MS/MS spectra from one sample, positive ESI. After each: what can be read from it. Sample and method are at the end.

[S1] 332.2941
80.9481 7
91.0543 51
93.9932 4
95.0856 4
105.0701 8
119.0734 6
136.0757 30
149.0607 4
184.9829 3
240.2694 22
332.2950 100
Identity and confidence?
The ion is C22H38NO+. Confidence 0.98. Eluted at 5.7 min.
Assigned peaks: 91.0543 = C7H7+ | 95.0856 = C7H11+ | 105.0701 = C8H9+ | 119.0734 = C8H9N+• | 136.0757 = C8H10NO+ | 240.2694 = C16H34N+ (C6H4O lost) | 332.2950 = C22H38NO+ precursor
Ranked candidates for C22H37NO [M+H]+: 2-phenyl-N-tetradecylacetamide, CCCCCCCCCCCCCCNC(=O)Cc1ccccc1, p=0.20 | N-Benzylpentadecanamide, CCCCCCCCCCCCCCC(=O)NCc1ccccc1, p=0.05 | N-pentadecylbenzamide, CCCCCCCCCCCCCCCNC(=O)c1ccccc1, p=0.04 | something else, p=0.71

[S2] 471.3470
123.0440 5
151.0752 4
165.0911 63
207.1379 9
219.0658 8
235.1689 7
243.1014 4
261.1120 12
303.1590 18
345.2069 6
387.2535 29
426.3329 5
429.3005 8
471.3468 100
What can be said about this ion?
C30H47O4+; most likely C30H46O4 as [M+H]+. No structure assigned. Confidence 0.99. Eluted at 5.1 min.
Assigned peaks: 123.0440 = C7H7O2+ | 151.0752 = C9H11O2+ | 165.0911 = C10H13O2+ | 207.1379 = C13H19O2+ | 219.0658 = C12H11O4+ | 235.1689 = C15H23O2+ | 243.1014 = C15H15O3+ | 261.1120 = C15H17O4+ | 303.1590 = C18H23O4+ | 345.2069 = C21H29O4+ | 387.2535 = C24H35O4+ (C6H12 lost) | 429.3005 = C27H41O4+ (C3H6 lost) | 471.3468 = C30H47O4+ precursor

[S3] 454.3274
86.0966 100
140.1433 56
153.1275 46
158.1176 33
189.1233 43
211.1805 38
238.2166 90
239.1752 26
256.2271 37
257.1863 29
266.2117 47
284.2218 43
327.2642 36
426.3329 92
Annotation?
C24H44N3O5+; most likely C24H43N3O5 as [M+H]+. No structure assigned. Likely class: Peptidomimetics. Confidence 0.99. Eluted at 5.0 min.
Assigned peaks: 86.0966 = C5H12N+ | 140.1433 = C9H18N+ | 153.1275 = C10H17O+ | 158.1176 = C8H16NO2+ | 189.1233 = C8H17N2O3+ | 211.1805 = C12H23N2O+ | 238.2166 = C15H28NO+ | 239.1752 = C13H23N2O2+ | 256.2271 = C15H30NO2+ | 257.1863 = C13H25N2O3+ | 266.2117 = C16H28NO2+ | 284.2218 = C16H30NO3+ | 327.2642 = C18H35N2O3+ | 426.3329 = C23H44N3O4+ (CO lost)

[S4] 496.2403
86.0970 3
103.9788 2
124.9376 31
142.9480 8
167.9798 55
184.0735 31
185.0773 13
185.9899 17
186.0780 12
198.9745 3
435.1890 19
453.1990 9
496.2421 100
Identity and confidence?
Not annotated. Eluted at 4.9 min.

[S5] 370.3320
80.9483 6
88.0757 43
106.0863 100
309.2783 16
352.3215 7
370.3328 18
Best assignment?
[M+H]+ of FA 18:1 amide of diethanolamine, C22H43NO3. Confidence 0.92. Eluted at 5.5 min.
Assigned peaks: 88.0757 = C4H10NO+ | 106.0863 = C4H12NO2+ | 309.2783 = C20H37O2+ (C2H7NO lost) | 352.3215 = C22H42NO2+ (H2O lost) | 370.3328 = C22H44NO3+ precursor

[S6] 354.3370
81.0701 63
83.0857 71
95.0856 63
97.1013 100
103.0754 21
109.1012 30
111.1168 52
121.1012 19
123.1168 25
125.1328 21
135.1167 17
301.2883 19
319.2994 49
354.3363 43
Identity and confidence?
The ion is C22H44NO2+. Confidence 0.96. Eluted at 5.7 min.
Assigned peaks: 81.0701 = C6H9+ | 83.0857 = C6H11+ | 95.0856 = C7H11+ | 97.1013 = C7H13+ | 103.0754 = C5H11O2+ | 109.1012 = C8H13+ | 111.1168 = C8H15+ | 121.1012 = C9H13+ | 123.1168 = C9H15+ | 125.1328 = C9H17+ | 135.1167 = C10H15+ | 301.2883 = C22H37+ (2 H2O + NH3 lost) | 319.2994 = C22H39O+ (H2O + NH3 lost) | 354.3363 = C22H44NO2+ precursor

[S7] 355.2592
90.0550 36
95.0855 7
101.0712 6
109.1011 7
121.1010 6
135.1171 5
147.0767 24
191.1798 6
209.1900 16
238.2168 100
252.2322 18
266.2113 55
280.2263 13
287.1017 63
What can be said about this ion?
C19H35N2O4+; most likely C19H34N2O4 as [M+H]+. No structure assigned. Likely class: Carboxylic acids and derivatives. Confidence 0.97. Eluted at 5.0 min.
Assigned peaks: 90.0550 = C3H8NO2+ | 95.0855 = C7H11+ | 101.0712 = C4H9N2O+ | 109.1011 = C8H13+ | 121.1010 = C9H13+ | 135.1171 = C10H15+ | 147.0767 = C5H11N2O3+ | 191.1798 = C14H23+ | 209.1900 = C14H25O+ | 238.2168 = C15H28NO+ | 252.2322 = C16H30NO+ | 266.2113 = C16H28NO2+ (C3H7NO2 lost) | 280.2263 = C17H30NO2+ (C2H5NO2 lost)
Ranked candidates for C19H34N2O4 [M+H]+: CCCCC=CCCCCCCCC(=O)NCC(=O)NC(C)C(=O)O (in silico), p=0.09 | something else, p=0.91

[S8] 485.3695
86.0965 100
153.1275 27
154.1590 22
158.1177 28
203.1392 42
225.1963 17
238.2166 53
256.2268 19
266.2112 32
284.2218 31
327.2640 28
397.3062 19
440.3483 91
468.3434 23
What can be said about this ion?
The ion is C25H49N4O5+. Confidence 1.00. Eluted at 5.1 min.
Assigned peaks: 86.0965 = C5H12N+ | 153.1275 = C10H17O+ | 154.1590 = C10H20N+ | 158.1177 = C8H16NO2+ | 203.1392 = C9H19N2O3+ | 225.1963 = C13H25N2O+ | 238.2166 = C15H28NO+ | 256.2268 = C15H30NO2+ | 266.2112 = C16H28NO2+ | 284.2218 = C16H30NO3+ | 327.2640 = C18H35N2O3+ | 397.3062 = C22H41N2O4+ (C3H8N2O lost) | 440.3483 = C24H46N3O4+ (CH3NO lost) | 468.3434 = C25H46N3O5+ (NH3 lost)

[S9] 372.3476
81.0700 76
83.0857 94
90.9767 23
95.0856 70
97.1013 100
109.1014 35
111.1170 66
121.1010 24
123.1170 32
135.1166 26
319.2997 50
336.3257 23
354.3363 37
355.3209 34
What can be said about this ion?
The ion is C22H46NO3+. Confidence 1.00. Eluted at 5.3 min.
Assigned peaks: 81.0700 = C6H9+ | 83.0857 = C6H11+ | 95.0856 = C7H11+ | 97.1013 = C7H13+ | 109.1014 = C8H13+ | 111.1170 = C8H15+ | 121.1010 = C9H13+ | 123.1170 = C9H15+ | 135.1166 = C10H15+ | 319.2997 = C22H39O+ (2 H2O + NH3 lost) | 336.3257 = C22H42NO+ (2 H2O lost) | 354.3363 = C22H44NO2+ (H2O lost) | 355.3209 = C22H43O3+ (NH3 lost)

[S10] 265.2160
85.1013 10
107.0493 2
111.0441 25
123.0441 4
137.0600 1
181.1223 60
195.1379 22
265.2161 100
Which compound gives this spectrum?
The ion is C17H29O2+. Likely class: Phenols. Confidence 1.00. Eluted at 5.3 min.
Assigned peaks: 85.1013 = C6H13+ | 111.0441 = C6H7O2+ | 123.0441 = C7H7O2+ | 181.1223 = C11H17O2+ (C6H12 lost) | 195.1379 = C12H19O2+ (C5H10 lost) | 265.2161 = C17H29O2+ precursor

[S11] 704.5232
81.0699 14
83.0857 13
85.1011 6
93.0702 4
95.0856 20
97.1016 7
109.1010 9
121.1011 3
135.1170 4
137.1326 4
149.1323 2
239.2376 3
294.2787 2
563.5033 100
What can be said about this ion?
PE 33:1, C38H74NO8P, [M+H]+; phosphatidylethanolamine by its class-specific fragments. Eluted at 5.5 min.
Assigned peaks: 81.0699 = C6H9+ | 83.0857 = C6H11+ | 85.1011 = C6H13+ | 95.0856 = C7H11+ | 97.1016 = C7H13+ | 109.1010 = C8H13+ | 563.5033 = C36H67O4+

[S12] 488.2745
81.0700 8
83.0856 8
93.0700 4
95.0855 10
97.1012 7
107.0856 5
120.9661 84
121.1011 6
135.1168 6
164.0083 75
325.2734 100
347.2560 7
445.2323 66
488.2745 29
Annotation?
C22H44NNaO7P+; most likely C22H44NO7P as [M+Na]+. No structure assigned. Confidence 0.98. Eluted at 5.0 min.
Assigned peaks: 81.0700 = C6H9+ | 83.0856 = C6H11+ | 93.0700 = C7H9+ | 95.0855 = C7H11+ | 97.1012 = C7H13+ | 107.0856 = C8H11+ | 121.1011 = C9H13+ | 135.1168 = C10H15+ | 164.0083 = C2H8NNaO4P+ | 325.2734 = C20H37O3+ | 347.2560 = C20H36NaO3+ | 445.2323 = C20H39NaO7P+ (C2H5N lost) | 488.2745 = C22H44NNaO7P+ precursor

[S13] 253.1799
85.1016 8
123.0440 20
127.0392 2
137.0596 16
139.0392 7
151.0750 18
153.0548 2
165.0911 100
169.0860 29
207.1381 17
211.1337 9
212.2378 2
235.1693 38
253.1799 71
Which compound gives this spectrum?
C15H25O3+; most likely C15H24O3 as [M+H]+. No structure assigned. Confidence 0.98. Eluted at 5.1 min.
Assigned peaks: 85.1016 = C6H13+ | 123.0440 = C7H7O2+ | 137.0596 = C8H9O2+ | 139.0392 = C7H7O3+ | 151.0750 = C9H11O2+ | 165.0911 = C10H13O2+ (C5H12O lost) | 169.0860 = C9H13O3+ (C6H12 lost) | 207.1381 = C13H19O2+ (C2H6O lost) | 211.1337 = C12H19O3+ (C3H6 lost) | 235.1693 = C15H23O2+ (H2O lost) | 253.1799 = C15H25O3+ precursor

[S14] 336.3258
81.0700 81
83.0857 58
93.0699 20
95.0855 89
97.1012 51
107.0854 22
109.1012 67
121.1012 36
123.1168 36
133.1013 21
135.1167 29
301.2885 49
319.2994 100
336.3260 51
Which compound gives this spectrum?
The ion is C22H42NO+. Confidence 0.99. Eluted at 5.7 min.
Assigned peaks: 81.0700 = C6H9+ | 83.0857 = C6H11+ | 93.0699 = C7H9+ | 95.0855 = C7H11+ | 97.1012 = C7H13+ | 107.0854 = C8H11+ | 109.1012 = C8H13+ | 121.1012 = C9H13+ | 123.1168 = C9H15+ | 133.1013 = C10H13+ | 135.1167 = C10H15+ | 301.2885 = C22H37+ (H2O + NH3 lost) | 319.2994 = C22H39O+ (NH3 lost) | 336.3260 = C22H42NO+ precursor

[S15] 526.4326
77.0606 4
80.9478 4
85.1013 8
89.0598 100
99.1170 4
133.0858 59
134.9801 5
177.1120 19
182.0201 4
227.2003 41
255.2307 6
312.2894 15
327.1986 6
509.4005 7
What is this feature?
C27H60NO8+; most likely C27H56O8 as [M+NH4]+. No structure assigned. Likely class: Organooxygen compounds. Confidence 0.94. Eluted at 5.6 min.
Assigned peaks: 85.1013 = C6H13+ | 99.1170 = C7H15+ | 227.2003 = C14H27O2+ | 255.2307 = C16H31O2+
Ranked candidates for C27H56O8 [M+NH4]+: CCCCCCCCCCCCCOCCOCCOCCOCCOCCOCCOCCO, p=0.45 | CC(C)CCCCCCCCCCOCCOCCOCCOCCOCCOCCOCCO, p=0.06 | something else, p=0.49

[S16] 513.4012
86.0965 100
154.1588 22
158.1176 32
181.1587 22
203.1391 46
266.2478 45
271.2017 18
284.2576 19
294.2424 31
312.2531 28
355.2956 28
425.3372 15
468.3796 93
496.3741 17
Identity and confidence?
C27H53N4O5+; most likely C27H49N3O5 as [M+NH4]+. No structure assigned. Likely class: Peptidomimetics. Confidence 0.99. Eluted at 5.3 min.
Assigned peaks: 86.0965 = C5H12N+ | 154.1588 = C10H20N+ | 158.1176 = C8H16NO2+ | 181.1587 = C12H21O+ | 203.1391 = C9H19N2O3+ | 266.2478 = C17H32NO+ | 271.2017 = C14H27N2O3+ | 284.2576 = C17H34NO2+ | 294.2424 = C18H32NO2+ | 312.2531 = C18H34NO3+ | 355.2956 = C20H39N2O3+ | 425.3372 = C24H45N2O4+ (C3H8N2O lost) | 468.3796 = C26H50N3O4+ (CH3NO lost) | 496.3741 = C27H50N3O5+ (NH3 lost)

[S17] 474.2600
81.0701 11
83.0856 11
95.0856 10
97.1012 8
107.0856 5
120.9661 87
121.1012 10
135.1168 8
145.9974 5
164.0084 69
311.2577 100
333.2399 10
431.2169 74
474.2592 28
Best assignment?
C21H42NNaO7P+; most likely C21H42NO7P as [M+Na]+. No structure assigned. Likely class: Glycerophospholipids. Confidence 0.99. Eluted at 4.8 min.
Assigned peaks: 81.0701 = C6H9+ | 83.0856 = C6H11+ | 95.0856 = C7H11+ | 97.1012 = C7H13+ | 107.0856 = C8H11+ | 121.1012 = C9H13+ | 135.1168 = C10H15+ | 145.9974 = C2H6NNaO3P+ | 164.0084 = C2H8NNaO4P+ | 311.2577 = C19H35O3+ | 333.2399 = C19H34NaO3+ | 431.2169 = C19H37NaO7P+ (C2H5N lost) | 474.2592 = C21H42NNaO7P+ precursor

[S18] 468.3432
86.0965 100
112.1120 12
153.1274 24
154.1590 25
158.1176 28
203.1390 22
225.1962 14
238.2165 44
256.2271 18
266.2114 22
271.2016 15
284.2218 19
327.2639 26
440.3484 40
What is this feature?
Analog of Xefoampeptide B (CCCCCCCC1CC(=O)NC(CC(C)C)C(=O)NC(CC(C)C)C(=O)NC(C(C)C)C(=O)O1); mass difference -28.0313, -C2H4. (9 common, 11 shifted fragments) That gives C25H45N3O5 ([M+H]+). Treat the relationship as a lead only. Eluted at 5.1 min.
Assigned peaks: 112.1120 = C7H14N+ | 153.1274 = C10H17O+ | 154.1590 = C10H20N+ | 158.1176 = C8H16NO2+ | 203.1390 = C9H19N2O3+ | 225.1962 = C13H25N2O+ | 238.2165 = C15H28NO+ | 256.2271 = C15H30NO2+ | 266.2114 = C16H28NO2+ | 271.2016 = C14H27N2O3+ | 284.2218 = C16H30NO3+ | 327.2639 = C18H35N2O3+ | 440.3484 = C24H46N3O4+ (CO lost)

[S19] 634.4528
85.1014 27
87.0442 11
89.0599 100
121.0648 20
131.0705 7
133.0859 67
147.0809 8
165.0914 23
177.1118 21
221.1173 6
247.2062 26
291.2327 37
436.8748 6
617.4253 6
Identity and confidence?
Tentative: Nonoxynol-9 (C33H60O10, [M+NH4]+), CCCCCCCCCc1ccc(OCCOCCOCCOCCOCCOCCOCCOCCOCCO)cc1, or a close isomer. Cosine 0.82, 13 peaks. Eluted at 5.4 min.
Assigned peaks: 85.1014 = C6H13+ | 87.0442 = C4H7O2+ | 89.0599 = C4H9O2+ | 121.0648 = C8H9O+ | 131.0705 = C6H11O3+ | 133.0859 = C6H13O3+ | 147.0809 = C10H11O+ | 165.0914 = C10H13O2+ | 177.1118 = C8H17O4+ | 247.2062 = C17H27O+ | 291.2327 = C19H31O2+ | 617.4253 = C33H61O10+ (NH3 lost)

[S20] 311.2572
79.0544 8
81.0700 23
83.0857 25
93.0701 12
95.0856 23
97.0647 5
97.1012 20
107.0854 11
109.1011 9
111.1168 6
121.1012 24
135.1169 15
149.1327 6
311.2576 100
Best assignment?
The ion is C19H35O3+. Likely class: Glycerolipids. Confidence 1.00. Co-elutes with S17, which gives this ion as a fragment: possibly formed in the source. Eluted at 4.9 min.
Assigned peaks: 79.0544 = C6H7+ | 81.0700 = C6H9+ | 83.0857 = C6H11+ | 93.0701 = C7H9+ | 95.0856 = C7H11+ | 97.0647 = C6H9O+ | 97.1012 = C7H13+ | 107.0854 = C8H11+ | 109.1011 = C8H13+ | 111.1168 = C8H15+ | 121.1012 = C9H13+ | 135.1169 = C10H15+ | 149.1327 = C11H17+ | 311.2576 = C19H35O3+ precursor

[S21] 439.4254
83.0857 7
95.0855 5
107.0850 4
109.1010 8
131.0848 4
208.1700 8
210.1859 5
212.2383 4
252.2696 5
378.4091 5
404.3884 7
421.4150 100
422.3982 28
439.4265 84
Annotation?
C27H55N2O2+; most likely C27H54N2O2 as [M+H]+. No structure assigned. Confidence 0.89. Eluted at 5.8 min.
Assigned peaks: 83.0857 = C6H11+ | 95.0855 = C7H11+ | 107.0850 = C8H11+ | 109.1010 = C8H13+ | 208.1700 = C13H22NO+ | 210.1859 = C13H24NO+ | 212.2383 = C14H30N+ | 252.2696 = C17H34N+ | 378.4091 = C26H52N+ (CH3NO2 lost) | 404.3884 = C27H50NO+ (H2O + NH3 lost) | 421.4150 = C27H53N2O+ (H2O lost) | 422.3982 = C27H52NO2+ (NH3 lost) | 439.4265 = C27H55N2O2+ precursor

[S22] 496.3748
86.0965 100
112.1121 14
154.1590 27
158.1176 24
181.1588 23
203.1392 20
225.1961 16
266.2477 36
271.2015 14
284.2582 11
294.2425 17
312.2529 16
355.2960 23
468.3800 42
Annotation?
C27H50N3O5+; most likely C27H49N3O5 as [M+H]+. No structure assigned. Likely class: Peptidomimetics. Confidence 1.00. Eluted at 5.3 min.
Assigned peaks: 86.0965 = C5H12N+ | 112.1121 = C7H14N+ | 154.1590 = C10H20N+ | 158.1176 = C8H16NO2+ | 181.1588 = C12H21O+ | 203.1392 = C9H19N2O3+ | 225.1961 = C13H25N2O+ | 266.2477 = C17H32NO+ | 271.2015 = C14H27N2O3+ | 284.2582 = C17H34NO2+ | 294.2425 = C18H32NO2+ | 312.2529 = C18H34NO3+ | 355.2960 = C20H39N2O3+ | 468.3800 = C26H50N3O4+ (CO lost)
Ranked candidates for C27H49N3O5 [M+H]+: CCCCCCCCCC1CC(=O)NC(CC(C)C)C(=O)NC(CC(C)C)C(=O)NC(C)C(=O)O1 (in silico), p=0.14 | CCCCCCCCCC1CC(=O)NC(CC(C)C)C(=O)NC(C)C(=O)NC(CC(C)C)C(=O)O1 (in silico), p=0.03 | something else, p=0.83

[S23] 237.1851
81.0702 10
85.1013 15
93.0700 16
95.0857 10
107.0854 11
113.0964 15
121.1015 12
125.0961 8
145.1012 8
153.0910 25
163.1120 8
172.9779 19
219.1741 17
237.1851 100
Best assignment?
The ion is C15H25O2+. Confidence 1.00. Eluted at 4.9 min.
Assigned peaks: 81.0702 = C6H9+ | 85.1013 = C6H13+ | 93.0700 = C7H9+ | 95.0857 = C7H11+ | 107.0854 = C8H11+ | 113.0964 = C7H13O+ | 121.1015 = C9H13+ | 125.0961 = C8H13O+ | 153.0910 = C9H13O2+ (C6H12 lost) | 163.1120 = C11H15O+ (C4H10O lost) | 219.1741 = C15H23O+ (H2O lost) | 237.1851 = C15H25O2+ precursor

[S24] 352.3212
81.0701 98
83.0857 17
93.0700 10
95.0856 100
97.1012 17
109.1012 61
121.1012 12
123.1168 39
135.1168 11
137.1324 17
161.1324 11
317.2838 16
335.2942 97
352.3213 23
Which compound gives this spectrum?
The ion is C22H42NO2+. Confidence 1.00. Eluted at 5.6 min.
Assigned peaks: 81.0701 = C6H9+ | 83.0857 = C6H11+ | 93.0700 = C7H9+ | 95.0856 = C7H11+ | 97.1012 = C7H13+ | 109.1012 = C8H13+ | 121.1012 = C9H13+ | 123.1168 = C9H15+ | 135.1168 = C10H15+ | 137.1324 = C10H17+ | 161.1324 = C12H17+ | 317.2838 = C22H37O+ (H2O + NH3 lost) | 335.2942 = C22H39O2+ (NH3 lost) | 352.3213 = C22H42NO2+ precursor

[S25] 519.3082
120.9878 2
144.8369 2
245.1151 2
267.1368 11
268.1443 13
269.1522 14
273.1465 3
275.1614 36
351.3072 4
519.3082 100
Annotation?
Unknown. Eluted at 5.5 min.

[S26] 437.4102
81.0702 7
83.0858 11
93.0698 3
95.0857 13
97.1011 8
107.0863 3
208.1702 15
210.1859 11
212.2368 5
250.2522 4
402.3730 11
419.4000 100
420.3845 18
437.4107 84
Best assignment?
The ion is C27H53N2O2+. Confidence 0.99. Eluted at 5.5 min.
Assigned peaks: 81.0702 = C6H9+ | 83.0858 = C6H11+ | 95.0857 = C7H11+ | 97.1011 = C7H13+ | 208.1702 = C13H22NO+ | 210.1859 = C13H24NO+ | 212.2368 = C14H30N+ | 250.2522 = C17H32N+ | 402.3730 = C27H48NO+ (H2O + NH3 lost) | 419.4000 = C27H51N2O+ (H2O lost) | 420.3845 = C27H50NO2+ (NH3 lost) | 437.4107 = C27H53N2O2+ precursor

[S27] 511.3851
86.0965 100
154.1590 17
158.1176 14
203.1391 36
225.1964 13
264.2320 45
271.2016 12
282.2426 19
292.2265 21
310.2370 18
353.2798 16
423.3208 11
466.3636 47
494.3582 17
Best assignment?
C27H51N4O5+; most likely C27H47N3O5 as [M+NH4]+. No structure assigned. Confidence 0.97. Eluted at 5.2 min.
Assigned peaks: 86.0965 = C5H12N+ | 154.1590 = C10H20N+ | 158.1176 = C8H16NO2+ | 203.1391 = C9H19N2O3+ | 225.1964 = C13H25N2O+ | 264.2320 = C17H30NO+ | 271.2016 = C14H27N2O3+ | 282.2426 = C17H32NO2+ | 292.2265 = C18H30NO2+ | 310.2370 = C18H32NO3+ | 353.2798 = C20H37N2O3+ | 423.3208 = C24H43N2O4+ (C3H8N2O lost) | 466.3636 = C26H48N3O4+ (CH3NO lost) | 494.3582 = C27H48N3O5+ (NH3 lost)

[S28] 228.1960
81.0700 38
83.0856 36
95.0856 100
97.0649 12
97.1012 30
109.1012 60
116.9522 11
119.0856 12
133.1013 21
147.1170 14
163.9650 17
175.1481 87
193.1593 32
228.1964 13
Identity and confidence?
The ion is C13H26NO2+. Confidence 1.00. Eluted at 5.7 min.
Assigned peaks: 81.0700 = C6H9+ | 83.0856 = C6H11+ | 95.0856 = C7H11+ | 97.0649 = C6H9O+ | 97.1012 = C7H13+ | 109.1012 = C8H13+ | 119.0856 = C9H11+ | 133.1013 = C10H13+ (C3H13NO2 lost) | 147.1170 = C11H15+ (C2H11NO2 lost) | 175.1481 = C13H19+ (2 H2O + NH3 lost) | 193.1593 = C13H21O+ (H2O + NH3 lost) | 228.1964 = C13H26NO2+ precursor

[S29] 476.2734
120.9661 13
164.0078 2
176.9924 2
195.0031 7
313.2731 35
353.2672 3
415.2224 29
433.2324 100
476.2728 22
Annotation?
LPE 16:0, C21H44NO7P, [M+Na]+ (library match). The spectrum gives chain length, not branching or attachment site. Eluted at 5.1 min.
Assigned peaks: 164.0078 = C2H8NNaO4P+ | 176.9924 = C3H7NaO5P+ | 195.0031 = C3H9NaO6P+ | 313.2731 = C19H37O3+ | 353.2672 = C19H38NaO4+ | 415.2224 = C19H37NaO6P+ (C2H7NO lost) | 433.2324 = C19H39NaO7P+ (C2H5N lost) | 476.2728 = C21H44NNaO7P+ precursor

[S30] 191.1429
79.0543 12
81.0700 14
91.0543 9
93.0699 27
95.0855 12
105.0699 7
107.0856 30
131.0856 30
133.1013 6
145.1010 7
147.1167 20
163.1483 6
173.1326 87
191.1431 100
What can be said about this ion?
The ion is C13H19O+. Confidence 1.00. Eluted at 5.8 min.
Assigned peaks: 79.0543 = C6H7+ | 81.0700 = C6H9+ | 91.0543 = C7H7+ | 93.0699 = C7H9+ (C6H10O lost) | 95.0855 = C7H11+ (C6H8O lost) | 105.0699 = C8H9+ (C5H10O lost) | 107.0856 = C8H11+ (C5H8O lost) | 131.0856 = C10H11+ (C3H8O lost) | 133.1013 = C10H13+ (C3H6O lost) | 145.1010 = C11H13+ (C2H6O lost) | 147.1167 = C11H15+ (C2H4O lost) | 163.1483 = C12H19+ (CO lost) | 173.1326 = C13H17+ (H2O lost) | 191.1431 = C13H19O+ precursor

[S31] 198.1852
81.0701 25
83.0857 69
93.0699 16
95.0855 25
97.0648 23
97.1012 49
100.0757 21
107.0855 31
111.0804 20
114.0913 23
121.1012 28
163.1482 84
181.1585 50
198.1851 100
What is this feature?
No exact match. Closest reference: 3-hydroxylauric acid, CCCCCCCCCC(O)CC(=O)O ([M+H-H2O]+ 199.1693), shifted by -0.9840 (+HN -O). 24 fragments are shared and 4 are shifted. Ion formula C12H24NO+. Reads as O replaced by NH (such as acid to amide). Eluted at 5.7 min.
Assigned peaks: 81.0701 = C6H9+ | 83.0857 = C6H11+ | 93.0699 = C7H9+ | 95.0855 = C7H11+ | 97.0648 = C6H9O+ | 97.1012 = C7H13+ | 100.0757 = C5H10NO+ (C7H14 lost) | 107.0855 = C8H11+ (C4H13NO lost) | 111.0804 = C7H11O+ (C5H13N lost) | 114.0913 = C6H12NO+ (C6H12 lost) | 121.1012 = C9H13+ (C3H11NO lost) | 163.1482 = C12H19+ (H2O + NH3 lost) | 181.1585 = C12H21O+ (NH3 lost) | 198.1851 = C12H24NO+ precursor

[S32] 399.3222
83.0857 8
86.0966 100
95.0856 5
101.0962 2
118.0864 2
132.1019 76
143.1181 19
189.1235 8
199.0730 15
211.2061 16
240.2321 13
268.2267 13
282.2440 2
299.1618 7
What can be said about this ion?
C22H43N2O4+; most likely C22H42N2O4 as [M+H]+. No structure assigned. Likely class: Carboxylic acids and derivatives. Confidence 0.98. Eluted at 5.4 min.
Assigned peaks: 83.0857 = C6H11+ | 86.0966 = C5H12N+ | 95.0856 = C7H11+ | 132.1019 = C6H14NO2+ | 143.1181 = C7H15N2O+ | 189.1235 = C8H17N2O3+ | 211.2061 = C14H27O+ | 240.2321 = C15H30NO+ | 268.2267 = C16H30NO2+

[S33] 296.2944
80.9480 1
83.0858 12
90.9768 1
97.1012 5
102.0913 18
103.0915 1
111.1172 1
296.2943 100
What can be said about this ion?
C19H38NO+; most likely C19H37NO as [M+H]+. No structure assigned. Confidence 0.71. Eluted at 5.5 min.
Assigned peaks: 83.0858 = C6H11+ | 97.1012 = C7H13+ | 102.0913 = C5H12NO+ | 296.2943 = C19H38NO+ precursor

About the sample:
Organism or sample type: Pseudomonas chlororaphis
Acquired on: Q Exactive
Preparation in this study: Agar sections of colonies extracted; UHPLC C18 (Kinetex 50x2 mm) with water/acetonitrile formic acid gradient; Q Exactive positive mode DDA MS/MS.
Sample: medium: King's B agar; treatment: monoculture; strain: PCL1606; time: 48 h
Data set: PCL1606-amyloliquefaciens defin
